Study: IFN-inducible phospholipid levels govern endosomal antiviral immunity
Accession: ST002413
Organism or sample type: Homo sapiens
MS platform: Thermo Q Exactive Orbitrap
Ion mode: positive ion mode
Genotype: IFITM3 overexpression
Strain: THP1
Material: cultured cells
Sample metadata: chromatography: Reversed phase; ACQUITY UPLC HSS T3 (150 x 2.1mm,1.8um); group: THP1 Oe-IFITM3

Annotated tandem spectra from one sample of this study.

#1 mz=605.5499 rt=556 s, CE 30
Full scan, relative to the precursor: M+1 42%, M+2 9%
55.055[275](C4H7+) 57.071[795](C4H9+) 67.055[423](C5H7+) 69.071[594](C5H9+) 71.086[693](C5H11+) 79.055[83](C6H7+) 81.071[718](C6H9+) 82.074[54] 83.086[655](C6H11+) 85.102[504](C6H13+) 93.070[161](C7H9+) 95.086[999](C7H11+) 96.089[76] 97.102[549](C7H13+) 99.117[57](C7H15+) 107.086[117](C8H11+) 109.102[570](C8H13+) 110.105[50] 111.117[252](C8H15+) 121.101[319](C9H13+) 123.117[261](C9H15+) 135.117[235](C10H15+) 137.132[108](C10H17+) 149.132[111](C11H17+) 165.164[50](C12H21+) 265.252[159](C18H33O+) 267.268[63] 605.550[555](C39H73O4+ precursor)
Call: Composition C39H73O4+; not identified further.

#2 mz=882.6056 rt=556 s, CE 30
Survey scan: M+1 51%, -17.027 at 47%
67.055[120](C5H7+) 69.071[148](C5H9+) 71.086[186](C5H11+) 81.071[212](C6H9+) 83.086[179](C6H11+) 85.102[140](C6H13+) 95.086[285](C7H11+) 97.102[174](C7H13+) 109.102[167](C8H13+) 111.117[85](C8H15+) 121.101[95](C9H13+) 123.117[85](C9H15+) 135.117[82](C10H15+) 184.073[68] 265.253[100](C18H33O+) 267.268[49] 341.305[40](C21H41O3+) 605.550[999](C39H73O4+) 606.554[477] 607.558[128]
Call: phosphatidylinositol; PI 36:1; C45H85O13P; [M+NH4]+.

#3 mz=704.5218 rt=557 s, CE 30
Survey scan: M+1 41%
86.097[77](C5H12N+) 184.073[999](C5H15NO4P+) 185.077[66]
Call: PC 30:1, C38H74NO8P, [M+H]+; phosphatidylcholine by its class-specific fragments.

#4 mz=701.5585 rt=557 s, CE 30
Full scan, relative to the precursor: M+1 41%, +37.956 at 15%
86.097[77](C5H12N+) 184.073[999](C5H15NO4P+)
Call: sphingomyelin; SM 34:2;O2; C39H77N2O6P; [M+H]+. Only the total of carbons and double bonds is known.

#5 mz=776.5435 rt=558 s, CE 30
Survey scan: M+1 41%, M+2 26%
55.055[48](C4H7+) 57.071[142](C4H9+) 67.055[75](C5H7+) 69.071[78](C5H9+) 71.086[142](C5H11+) 81.071[120](C6H9+) 83.086[115](C6H11+) 85.102[100](C6H13+) 86.097[125](C5H12N+) 93.070[48](C7H9+) 95.086[195](C7H11+) 97.102[76](C7H13+) 109.102[122](C8H13+) 111.117[54](C8H15+) 121.102[87](C9H13+) 123.117[46](C9H15+) 135.117[58](C10H15+) 146.982[92] 184.073[999](C5H15NO4P+) 185.077[51] 591.534[330](C38H71O4+) 592.541[155]
Call: Likely formula C41H78NO10P ([M+H]+, ion C41H79NO10P+). Likely class: Glycerophospholipids.

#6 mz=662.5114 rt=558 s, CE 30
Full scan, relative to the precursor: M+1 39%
86.097[71](C5H12N+) 184.073[999](C5H15NO4P+) 185.077[59]
Call: Level 3: PC O-28:1 | C36H72NO7P | [M+H]+.

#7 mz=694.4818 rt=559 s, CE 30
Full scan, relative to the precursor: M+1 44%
86.097[77](C5H12N+) 125.000[45](C2H6O4P+) 184.073[999](C5H15NO4P+) 185.077[99]
Call: Level 4: C39H69NO7P+.

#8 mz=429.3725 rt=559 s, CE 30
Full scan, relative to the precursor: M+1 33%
57.071[134](C4H9+) 71.086[132](C5H11+) 81.071[61](C6H9+) 85.102[93](C6H13+) 92.077[50] 95.086[42](C7H11+) 149.096[76](C10H13O+) 163.112[179](C11H15O+) 165.091[999](C10H13O2+) 166.095[96] 175.112[47](C12H15O+) 177.091[123](C11H13O2+) 191.107[138](C12H15O2+) 205.122[140](C13H17O2+) 219.138[77](C14H19O2+) 233.153[51] 429.374[152](C29H49O2+ precursor)
Call: Composition C29H49O2+; not identified further. Likely class: Prenol lipids.
Structure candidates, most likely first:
- Cc1c(C)c2c(c(C)c1O)C=CC(C)(CCCC(C)CCCC(C)CCCC(C)C)O2 as [M+H]+ (0.12)
- Tocopherylquinone, CC1=C(C)C(=O)C(CCC(C)(O)CCCC(C)CCCC(C)CCCC(C)C)=C(C)C1=O as [M+H-H2O]+ (0.09)
- Cc1c(C)c2c(c(C)c1O)CCC(C)(CCCC(C)CCCC(C)CCCC(C)(C)O)O2 as [M+H-H2O]+ (0.04)
- 13-hydroxy-alpha-tocopherol, Cc1c(C)c2c(c(C)c1O)CCC(C)(CCCC(C)CCCC(C)CCCC(C)CO)O2 as [M+H-H2O]+ (0.03)
- none of these (0.72)

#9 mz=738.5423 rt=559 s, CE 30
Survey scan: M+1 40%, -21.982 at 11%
86.097[105](C5H12N+) 146.982[45] 184.073[999](C5H15NO4P+) 185.077[55] 597.482[48]
Call: Likely formula C42H76NO7P ([M+H]+, ion C42H77NO7P+). Likely class: Glycerophospholipids.

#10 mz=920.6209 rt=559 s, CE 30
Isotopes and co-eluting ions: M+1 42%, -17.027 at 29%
67.055[143](C5H7+) 69.071[60](C5H9+) 71.086[235](C5H11+) 79.055[97](C6H7+) 81.071[259](C6H9+) 83.086[119](C6H11+) 85.102[188](C6H13+) 91.055[78](C7H7+) 92.076[65] 93.071[202](C7H9+) 95.086[318](C7H11+) 97.102[125](C7H13+) 105.070[64](C8H9+) 107.086[107](C8H11+) 109.102[166](C8H13+) 121.101[127](C9H13+) 123.117[92](C9H15+) 131.086[44](C10H11+) 135.117[42](C10H15+) 149.132[61](C11H17+) 191.180[61](C14H23+) 286.991[66] 341.304[58] 456.152[43] 643.566[999](C42H75O4+) 644.572[518] 645.570[92] 695.433[44]
Call: Lipid: PI 39:3 (C48H87O13P, [M+NH4]+).

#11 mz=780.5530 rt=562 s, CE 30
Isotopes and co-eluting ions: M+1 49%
86.097[94](C5H12N+) 184.073[999](C5H15NO4P+) 185.077[54]
Call: phosphatidylcholine; PC 36:5; C44H78NO8P; [M+H]+.

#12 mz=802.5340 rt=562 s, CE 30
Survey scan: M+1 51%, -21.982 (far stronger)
57.071[70](C4H9+) 67.055[70](C5H7+) 69.071[56](C5H9+) 71.086[79](C5H11+) 81.070[89](C6H9+) 83.086[69](C6H11+) 85.102[54](C6H13+) 86.097[572](C5H12N+) 91.055[47](C7H7+) 92.080[44] 95.086[160](C7H11+) 97.102[50](C7H13+) 109.102[59](C8H13+) 146.982[999](C2H5NaO4P+) 184.073[965] 185.077[42] 195.003[237](C3H9NaO6P+) 313.274[77](C19H37O3+) 487.223[65](C25H37NaO6P+) 597.487[50] 617.546[51] 619.470[821] 620.473[381] 621.477[94] 743.467[144](C41H69NaO8P+ (loss of C3H9N)) 744.462[68](C40H68NNaO8P+ (loss of C4H10)) 802.533[41](C44H78NNaO8P+ precursor)
Call: Composition C44H78NNaO8P+; not identified further.

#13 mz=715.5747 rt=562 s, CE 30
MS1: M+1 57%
86.097[67](C5H12N+) 184.073[999](C5H15NO4P+)
Call: Level 3: SM 35:2;O2 | C40H79N2O6P | [M+H]+.

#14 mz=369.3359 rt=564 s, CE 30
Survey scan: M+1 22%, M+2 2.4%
55.055[51](C4H7+) 57.034[131](C3H5O+) 57.071[486](C4H9+) 58.074[37] 67.055[49](C5H7+) 69.071[214](C5H9+) 71.086[540](C5H11+) 81.070[285](C6H9+) 83.086[206](C6H11+) 85.102[316](C6H13+) 92.079[76] 95.086[254](C7H11+) 97.102[215](C7H13+) 101.060[62](C5H9O2+) 109.101[216](C8H13+) 110.105[48] 111.044[82](C6H7O2+) 111.117[103](C8H15+) 120.966[33] 123.117[168](C9H15+) 124.120[34] 125.133[56](C9H17+) 129.055[105](C6H9O3+) 135.117[30](C10H15+) 137.132[70](C10H17+) 147.065[33] 268.263[62] 369.336[999](C23H45O3+ precursor)
Call: Composition C23H45O3+; not identified further.

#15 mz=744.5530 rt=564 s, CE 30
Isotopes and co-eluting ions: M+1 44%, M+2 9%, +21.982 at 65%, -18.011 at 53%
86.097[85](C5H12N+) 184.073[999](C5H15NO4P+) 185.077[60]
Call: Composition C41H79NO8P+; not identified further. Likely class: Glycerophospholipids.

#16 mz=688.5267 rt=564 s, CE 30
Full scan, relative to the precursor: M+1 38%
86.097[77](C5H12N+) 184.073[999](C5H15NO4P+) 185.077[47]
Call: ether phosphatidylcholine; PC O-30:2; C38H74NO7P; [M+H]+.

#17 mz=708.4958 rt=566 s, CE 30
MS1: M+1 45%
67.055[46](C5H7+) 79.055[40](C6H7+) 81.071[49](C6H9+) 86.097[89](C5H12N+) 91.055[41](C7H7+) 93.071[44](C7H9+) 95.086[44](C7H11+) 125.000[46](C2H6O4P+) 184.073[999](C5H15NO4P+) 185.077[105] 350.244[42] 359.258[63](C23H35O3+)
Call: [M+H]+ of PC O-32:6, C40H70NO7P (rule-based lipid annotation). Only the total of carbons and double bonds is known.

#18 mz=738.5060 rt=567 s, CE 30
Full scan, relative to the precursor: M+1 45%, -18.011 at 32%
57.071[128](C4H9+) 67.055[94](C5H7+) 69.071[51](C5H9+) 71.086[107](C5H11+) 79.055[80](C6H7+) 81.071[117](C6H9+) 83.086[75](C6H11+) 85.102[90](C6H13+) 86.097[127](C5H12N+) 91.055[100](C7H7+) 93.070[92](C7H9+) 95.086[166](C7H11+) 97.102[43](C7H13+) 105.070[78](C8H9+) 107.086[45](C8H11+) 109.101[71](C8H13+) 117.070[56](C9H9+) 119.086[67](C9H11+) 121.101[48](C9H13+) 131.086[88](C10H11+) 145.101[50](C11H13+) 146.982[51] 184.073[999](C5H15NO4P+) 185.077[51] 313.273[294] 314.277[63] 597.487[204] 598.491[117]
Call: Composition C41H73NO8P+; not identified further. Likely class: Glycerophospholipids.

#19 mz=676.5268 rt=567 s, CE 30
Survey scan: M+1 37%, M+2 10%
86.097[70](C5H12N+) 184.073[999](C5H15NO4P+) 185.077[65]
Call: [M+H]+ of PC O-29:1, C37H74NO7P (rule-based lipid annotation).

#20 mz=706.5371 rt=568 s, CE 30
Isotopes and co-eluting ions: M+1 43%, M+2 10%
86.097[87](C5H12N+) 184.073[999](C5H15NO4P+) 185.077[77]
Call: PC 30:0, C38H76NO8P, [M+H]+; phosphatidylcholine by its class-specific fragments. Only the total of carbons and double bonds is known.

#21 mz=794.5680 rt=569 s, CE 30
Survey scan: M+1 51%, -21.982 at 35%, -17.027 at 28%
57.071[76](C4H9+) 67.055[60](C5H7+) 69.071[62](C5H9+) 71.086[77](C5H11+) 81.071[88](C6H9+) 83.086[54](C6H11+) 85.102[53](C6H13+) 86.097[90](C5H12N+) 95.086[95](C7H11+) 97.102[57](C7H13+) 109.102[50](C8H13+) 125.000[41](C2H6O4P+) 184.073[999](C5H15NO4P+) 185.077[69] 606.553[236] 607.557[92]
Call: Composition C45H81NO8P+; not identified further. Likely class: Glycerophospholipids.

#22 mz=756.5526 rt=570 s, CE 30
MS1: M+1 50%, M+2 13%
86.097[90](C5H12N+) 184.073[999](C5H15NO4P+) 185.077[66]
Call: Lipid: PC 34:3 (C42H78NO8P, [M+H]+). Sum composition; the individual chains are not resolved.
